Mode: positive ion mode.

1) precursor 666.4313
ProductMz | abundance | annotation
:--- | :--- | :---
184.073 | 1.00 | C5H15NO4P+
185.076 | 0.03 | 
325.239 | 0.04 | 
666.431 | 0.52 | C33H65NO10P+ precursor
Best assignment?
The ion is C33H65NO10P+. Estimated probability 0.96. Observed at 387 s.

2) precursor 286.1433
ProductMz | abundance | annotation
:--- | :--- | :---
135.044 | 0.01 | C8H7O2+
143.051 | 0.01 | 
159.042 | 0.01 | 
171.042 | 0.01 | 
173.060 | 0.01 | C11H9O2+ (piece *C=CC=Cc1ccc2c(c1)OCO2)
201.054 | 0.25 | C12H9O3+ (piece *C(=O)C=CC=Cc1ccc2c(c1)OCO2)
202.057 | 0.04 | 
286.143 | 1.00 | C17H20NO3+ precursor
What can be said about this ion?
[M+H]+, C17H19NO3, O=C(C=CC=Cc1ccc2c(c1)OCO2)N1CCCCC1, Piperine [level 2]. Observed at 299 s.

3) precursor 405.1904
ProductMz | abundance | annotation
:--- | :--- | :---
155.102 | 0.08 | 
163.073 | 0.08 | 
167.069 | 1.00 | C9H11O3+
181.086 | 0.08 | C10H13O3+
209.102 | 0.11 | C8H17O6+
237.092 | 0.12 | 
267.105 | 0.09 | 
291.101 | 0.13 | C19H15O3+
323.124 | 0.10 | 
339.158 | 0.12 | C21H23O4+
351.213 | 0.12 | 
355.154 | 0.21 | C21H23O5+
387.176 | 0.26 | 
405.195 | 0.33 | C22H29O7+ precursor
What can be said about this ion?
C22H29O7+; most likely C22H28O7 as [M+H]+. No structure assigned. Estimated probability 0.96. Observed at 181 s.
Ranked candidates: COc1cc(CC2COCC2Cc2cc(OC)c(O)c(OC)c2)cc(OC)c1O as [M+H]+ (in silico) 0.13 | Fragransin B2, COc1cc(C2OC(c3cc(OC)c(O)c(OC)c3)C(C)C2C)cc(OC)c1O as [M+H]+ 0.04 | 5,5'-Dimethoxysecoisolariciresinol, COc1cc(CC(CO)C(CO)Cc2cc(OC)c(O)c(OC)c2)cc(OC)c1O as [M+H-H2O]+ 0.03 | something else 0.80

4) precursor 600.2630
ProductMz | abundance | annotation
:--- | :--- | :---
159.079 | 0.03 | C11H11O+
161.096 | 0.04 | C11H13O+
187.074 | 0.04 | C12H11O2+
189.100 | 0.04 | 
249.111 | 1.00 | C14H17O4+
250.113 | 0.11 | 
251.135 | 0.07 | 
265.142 | 0.05 | 
267.122 | 0.51 | C14H19O5+
268.124 | 0.13 | 
339.174 | 0.04 | 
353.189 | 0.05 | 
381.060 | 0.03 | 
403.143 | 0.04 | 
Annotation?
Formula C28H38O13, ion [M+NH4]+. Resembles Lyoniresinol 9'-glucoside (COc1cc(C2c3c(cc(OC)c(O)c3OC)CC(CO)C2COC2OC(CO)C(O)C(O)C2O)cc(OC)c1O) but not peak for peak; possibly an isomer. Ambiguous: COc1cc(C2c3c(cc(OC)c(O)c3OC)CC(COC3OC(CO)C(O)C(O)C3O)C2CO)cc(OC)c1O fits too. Observed at 162 s.

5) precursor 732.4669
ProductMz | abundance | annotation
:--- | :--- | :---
95.051 | 0.06 | 
98.094 | 0.09 | 
135.114 | 0.07 | 
142.122 | 1.00 | C8H16NO+
156.116 | 0.05 | 
189.106 | 0.15 | 
191.147 | 0.06 | 
205.090 | 0.06 | 
224.111 | 0.06 | C8H18NO6+
227.169 | 0.07 | 
336.224 | 0.06 | 
401.259 | 0.05 | 
409.234 | 0.05 | C26H33O4+
732.466 | 0.75 | C41H66NO10+ precursor
What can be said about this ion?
[M+H]+ of C41H65NO10: Spinosyn A, CCC1CCCC(OC2CCC(N(C)C)C(C)O2)C(C)C(=O)C2=CC3C(C=CC4CC(OC5OC(C)C(OC)C(OC)C5OC)CC43)C2CC(=O)O1, or an isomer much like it. Likely class: Organooxygen compounds. Estimated probability 1.00. Observed at 319 s.
Ranked candidates for C41H65NO10 [M+H]+: Spinosyn A, CCC1CCCC(OC2CCC(N(C)C)C(C)O2)C(C)C(=O)C2=CC3C(C=CC4CC(OC5OC(C)C(OC)C(OC)C5OC)CC43)C2CC(=O)O1 0.34 | Spinosyn L, CCC1CCCC(OC2CCC(N(C)C)C(C)O2)C(C)C(=O)C2=CC3C(C=C(C)C4CC(OC5OC(C)C(OC)C(O)C5OC)CC43)C2CC(=O)O1 0.27 | CCC1CCCC(OC2CCC(N(C)C)C(C)O2)C(C)C(=O)C2=CC3C(C=CC4CC(OC5OC(C)C(OC)C(OC)C5CO)CC43)C2CC(=O)O1 0.20 | CCC1CCCC(OC2CCC(N(C)C)C(C)O2)C(C)C(=O)C2=CC3C(C=C(C)C4CC(OC5OC(C)C(OC)C(OC)C5O)CC43)C2CC(=O)O1 0.06 | something else 0.13

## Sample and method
Organism or sample type: Homo sapiens
Mass spectrometer: maXis
Preparation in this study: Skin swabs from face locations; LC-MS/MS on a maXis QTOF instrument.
Material: facial skin swab
Treatment: no cleanser (washout, water only)
Time: end of washout, week 4
Study: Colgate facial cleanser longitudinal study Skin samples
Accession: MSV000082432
